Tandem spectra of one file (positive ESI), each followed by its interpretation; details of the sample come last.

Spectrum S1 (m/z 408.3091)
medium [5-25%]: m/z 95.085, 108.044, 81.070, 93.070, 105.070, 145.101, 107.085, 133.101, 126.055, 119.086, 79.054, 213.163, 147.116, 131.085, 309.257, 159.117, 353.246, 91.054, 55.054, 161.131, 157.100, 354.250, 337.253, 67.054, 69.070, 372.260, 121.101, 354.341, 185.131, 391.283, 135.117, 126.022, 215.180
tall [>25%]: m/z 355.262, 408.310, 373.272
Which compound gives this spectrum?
Ion formula C24H42NO4+; adduct and structure open. Likely class: Steroids and steroid derivatives. (p = 1.00). Retention time: 6.4 min.
Fragment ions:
  55.054 C4H7+
  67.054 C5H7+
  69.070 C5H9+
  79.054 C6H7+
  81.070 C6H9+
  91.054 C7H7+
  93.070 C7H9+
  95.085 C7H11+
  105.070 C8H9+
  107.085 C8H11+
  119.086 C9H11+
  121.101 C9H13+
  131.085 C10H11+
  133.101 C10H13+
  135.117 C10H15+
  145.101 C11H13+
  147.116 C11H15+
  157.100 C12H13+
  159.117 C12H15+
  213.163 C16H21+ loss of C8H21NO4
  309.257 C23H33+ loss of CH9NO4
  337.253 C24H33O+ loss of H9NO3
  355.262 C24H35O2+ loss of 2 H2O + NH3
  373.272 C24H37O3+ loss of H2O + NH3
  391.283 C24H39O4+ loss of NH3
  408.310 precursor

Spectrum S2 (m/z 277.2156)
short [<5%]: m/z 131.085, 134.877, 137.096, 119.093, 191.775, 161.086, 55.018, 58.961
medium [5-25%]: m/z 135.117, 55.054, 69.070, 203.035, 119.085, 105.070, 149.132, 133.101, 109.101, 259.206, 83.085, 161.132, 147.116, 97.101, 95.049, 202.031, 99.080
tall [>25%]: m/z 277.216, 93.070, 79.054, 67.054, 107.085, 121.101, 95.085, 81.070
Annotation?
Ion formula C18H29O2+; adduct and structure open. (p = 1.00). Retention time: 6.4 min.
Fragment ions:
  55.018 C3H3O+
  55.054 C4H7+
  67.054 C5H7+
  69.070 C5H9+
  79.054 C6H7+ loss of C12H22O2
  81.070 C6H9+ loss of C12H20O2
  83.085 C6H11+ loss of C12H18O2
  93.070 C7H9+ loss of C11H20O2
  95.049 C6H7O+ loss of C12H22O
  95.085 C7H11+ loss of C11H18O2
  97.101 C7H13+ loss of C11H16O2
  99.080 C6H11O+ loss of C12H18O
  105.070 C8H9+ loss of C10H20O2
  107.085 C8H11+ loss of C10H18O2
  109.101 C8H13+ loss of C10H16O2
  119.085 C9H11+ loss of C9H18O2
  121.101 C9H13+ loss of C9H16O2
  131.085 C10H11+ loss of C8H18O2
  133.101 C10H13+ loss of C8H16O2
  135.117 C10H15+ loss of C8H14O2
  137.096 C9H13O+ loss of C9H16O
  147.116 C11H15+ loss of C7H14O2
  149.132 C11H17+ loss of C7H12O2
  161.132 C12H17+ loss of C6H12O2
  277.216 precursor

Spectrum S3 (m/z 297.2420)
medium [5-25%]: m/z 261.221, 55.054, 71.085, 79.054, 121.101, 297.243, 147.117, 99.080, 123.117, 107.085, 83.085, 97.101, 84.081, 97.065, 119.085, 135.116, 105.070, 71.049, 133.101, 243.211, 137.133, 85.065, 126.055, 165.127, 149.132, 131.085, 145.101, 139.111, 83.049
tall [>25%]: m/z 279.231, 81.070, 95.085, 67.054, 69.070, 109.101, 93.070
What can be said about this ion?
FA 18:2;O, C18H32O3, [M+H]+ (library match). Class: fatty acid. Retention time: 6.4 min.
Fragment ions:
  55.054 C4H7+
  67.054 C5H7+
  69.070 C5H9+
  71.049 C4H7O+
  71.085 C5H11+
  79.054 C6H7+
  81.070 C6H9+
  83.049 C5H7O+
  83.085 C6H11+
  85.065 C5H9O+
  93.070 C7H9+
  95.085 C7H11+
  97.065 C6H9O+
  97.101 C7H13+
  99.080 C6H11O+ loss of C12H22O2
  105.070 C8H9+ loss of C10H24O3
  107.085 C8H11+ loss of C10H22O3
  109.101 C8H13+ loss of C10H20O3
  119.085 C9H11+ loss of C9H22O3
  121.101 C9H13+ loss of C9H20O3
  123.117 C9H15+ loss of C9H18O3
  131.085 C10H11+ loss of C8H22O3
  133.101 C10H13+ loss of C8H20O3
  135.116 C10H15+ loss of C8H18O3
  137.133 C10H17+ loss of C8H16O3
  139.111 C9H15O+ loss of C9H18O2
  145.101 C11H13+ loss of C7H20O3
  147.117 C11H15+ loss of C7H18O3
  149.132 C11H17+ loss of C7H16O3
  243.211 C18H27+ loss of 3 H2O
  261.221 C18H29O+ loss of 2 H2O
  279.231 C18H31O2+ loss of H2O
  297.243 precursor

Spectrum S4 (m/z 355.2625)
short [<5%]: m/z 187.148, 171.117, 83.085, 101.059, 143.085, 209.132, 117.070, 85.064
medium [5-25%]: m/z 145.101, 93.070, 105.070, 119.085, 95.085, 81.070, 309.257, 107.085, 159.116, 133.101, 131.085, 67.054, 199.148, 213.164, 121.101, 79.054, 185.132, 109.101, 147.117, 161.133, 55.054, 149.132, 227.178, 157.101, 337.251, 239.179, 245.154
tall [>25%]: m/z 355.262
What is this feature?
Ion formula C24H35O2+; adduct and structure open. Likely class: Steroids and steroid derivatives. May be an in-source fragment. (p = 1.00). Retention time: 6.4 min.
Fragment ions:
  55.054 C4H7+
  67.054 C5H7+
  79.054 C6H7+
  81.070 C6H9+
  83.085 C6H11+
  85.064 C5H9O+
  93.070 C7H9+
  95.085 C7H11+
  101.059 C5H9O2+
  105.070 C8H9+
  107.085 C8H11+
  109.101 C8H13+
  117.070 C9H9+
  119.085 C9H11+
  121.101 C9H13+
  131.085 C10H11+
  133.101 C10H13+
  143.085 C11H11+
  145.101 C11H13+
  147.117 C11H15+
  149.132 C11H17+
  157.101 C12H13+ loss of C12H22O2
  159.116 C12H15+ loss of C12H20O2
  161.133 C12H17+ loss of C12H18O2
  171.117 C13H15+ loss of C11H20O2
  185.132 C14H17+ loss of C10H18O2
  187.148 C14H19+ loss of C10H16O2
  199.148 C15H19+ loss of C9H16O2
  209.132 C16H17+ loss of C8H18O2
  213.164 C16H21+ loss of C8H14O2
  227.178 C17H23+ loss of C7H12O2
  239.179 C18H23+ loss of C6H12O2
  245.154 C16H21O2+ loss of C8H14
  309.257 C23H33+ loss of CH2O2
  337.251 C24H33O+ loss of H2O
  355.262 precursor

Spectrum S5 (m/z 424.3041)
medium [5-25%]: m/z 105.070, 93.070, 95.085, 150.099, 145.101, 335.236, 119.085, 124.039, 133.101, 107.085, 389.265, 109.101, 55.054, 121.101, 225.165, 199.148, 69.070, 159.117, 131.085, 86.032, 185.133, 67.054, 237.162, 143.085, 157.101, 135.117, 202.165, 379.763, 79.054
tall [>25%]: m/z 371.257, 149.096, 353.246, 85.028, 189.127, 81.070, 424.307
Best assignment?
Lipid: CAR 17:3;O (C24H41NO5, [M+H]+). The places of the oxygens and of any double bond are not determined. Retention time: 6.4 min.
Fragment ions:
  55.054 C4H7+
  67.054 C5H7+
  69.070 C5H9+
  79.054 C6H7+
  81.070 C6H9+
  85.028 C4H5O2+
  93.070 C7H9+
  95.085 C7H11+
  105.070 C8H9+
  107.085 C8H11+
  109.101 C8H13+
  119.085 C9H11+
  121.101 C9H13+
  124.039 C6H6NO2+
  131.085 C10H11+
  133.101 C10H13+
  135.117 C10H15+
  143.085 C11H11+
  145.101 C11H13+
  149.096 C10H13O+
  157.101 C12H13+
  159.117 C12H15+
  185.133 C14H17+
  189.127 C13H17O+
  199.148 C15H19+
  335.236 C24H31O+ loss of H11NO4
  353.246 C24H33O2+ loss of H9NO3
  371.257 C24H35O3+ loss of 2 H2O + NH3
  424.307 precursor

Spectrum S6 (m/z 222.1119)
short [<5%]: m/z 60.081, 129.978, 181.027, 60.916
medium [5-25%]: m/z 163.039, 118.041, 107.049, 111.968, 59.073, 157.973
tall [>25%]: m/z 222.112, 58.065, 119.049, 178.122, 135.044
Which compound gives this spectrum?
Ion formula C12H16NO3+; adduct and structure open. (p = 1.00). Retention time: 6.4 min.
Fragment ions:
  58.065 C3H8N+ loss of C9H8O3
  60.081 C3H10N+ loss of C9H6O3
  107.049 C7H7O+ loss of C5H9NO2
  118.041 C8H6O+•
  119.049 C8H7O+ loss of C4H9NO2
  135.044 C8H7O2+ loss of C4H9NO
  163.039 C9H7O3+ loss of C3H9N
  178.122 C11H16NO+ loss of CO2
  222.112 precursor

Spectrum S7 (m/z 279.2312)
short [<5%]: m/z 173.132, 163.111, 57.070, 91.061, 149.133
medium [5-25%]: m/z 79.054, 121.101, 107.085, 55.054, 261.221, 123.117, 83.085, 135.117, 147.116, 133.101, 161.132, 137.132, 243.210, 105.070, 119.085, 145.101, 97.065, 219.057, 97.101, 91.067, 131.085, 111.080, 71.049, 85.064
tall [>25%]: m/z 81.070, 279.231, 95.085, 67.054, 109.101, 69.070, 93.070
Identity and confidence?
Ion formula C18H31O2+; adduct and structure open. Likely class: Fatty Acyls. May be an in-source fragment. (p = 1.00). Retention time: 6.4 min.
Fragment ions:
  55.054 C4H7+
  67.054 C5H7+
  69.070 C5H9+
  71.049 C4H7O+
  79.054 C6H7+
  81.070 C6H9+ loss of C12H22O2
  83.085 C6H11+ loss of C12H20O2
  85.064 C5H9O+ loss of C13H22O
  93.070 C7H9+ loss of C11H22O2
  95.085 C7H11+ loss of C11H20O2
  97.065 C6H9O+ loss of C12H22O
  97.101 C7H13+ loss of C11H18O2
  105.070 C8H9+ loss of C10H22O2
  107.085 C8H11+ loss of C10H20O2
  109.101 C8H13+ loss of C10H18O2
  111.080 C7H11O+ loss of C11H20O
  119.085 C9H11+ loss of C9H20O2
  121.101 C9H13+ loss of C9H18O2
  123.117 C9H15+ loss of C9H16O2
  131.085 C10H11+ loss of C8H20O2
  133.101 C10H13+ loss of C8H18O2
  135.117 C10H15+ loss of C8H16O2
  137.132 C10H17+ loss of C8H14O2
  145.101 C11H13+ loss of C7H18O2
  147.116 C11H15+ loss of C7H16O2
  161.132 C12H17+ loss of C6H14O2
  163.111 C11H15O+ loss of C7H16O
  243.210 C18H27+ loss of 2 H2O
  261.221 C18H29O+ loss of H2O
  279.231 precursor

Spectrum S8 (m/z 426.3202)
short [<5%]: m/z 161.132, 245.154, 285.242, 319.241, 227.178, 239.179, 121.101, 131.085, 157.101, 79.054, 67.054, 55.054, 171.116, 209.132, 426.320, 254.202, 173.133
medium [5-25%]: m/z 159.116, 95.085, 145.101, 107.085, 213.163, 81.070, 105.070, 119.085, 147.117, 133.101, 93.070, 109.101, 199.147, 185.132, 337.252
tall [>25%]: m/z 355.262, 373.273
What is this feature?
cholic acid, C24H40O5, [M+NH4]+, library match (level 2). SMILES CC(CCC(=O)O)C1CCC2C3C(O)CC4CC(O)CCC4(C)C3CC(O)C12C. Class: Lipids and lipid-like molecules / Steroids and steroid derivatives. Retention time: 6.4 min.
Fragment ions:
  55.054 C4H7+
  67.054 C5H7+
  79.054 C6H7+
  81.070 C6H9+
  93.070 C7H9+
  95.085 C7H11+
  105.070 C8H9+
  107.085 C8H11+
  109.101 C8H13+
  119.085 C9H11+
  121.101 C9H13+
  131.085 C10H11+
  133.101 C10H13+
  145.101 C11H13+
  147.117 C11H15+
  157.101 C12H13+
  159.116 C12H15+
  161.132 C12H17+
  171.116 C13H15+
  173.133 C13H17+
  185.132 C14H17+
  199.147 C15H19+
  209.132 C16H17+
  213.163 C16H21+
  227.178 C17H23+ loss of C7H21NO5
  337.252 C24H33O+ loss of H11NO4
  355.262 C24H35O2+ loss of H9NO3
  373.273 C24H37O3+ loss of 2 H2O + NH3
  426.320 precursor

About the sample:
Source: Mus musculus
Acquired on: Q Exactive
Material: feces
Extract: 70% methanol
Title: BAAT knockout mouse metabolome
Tags: Mouse, bile acid, BAAT
Accession: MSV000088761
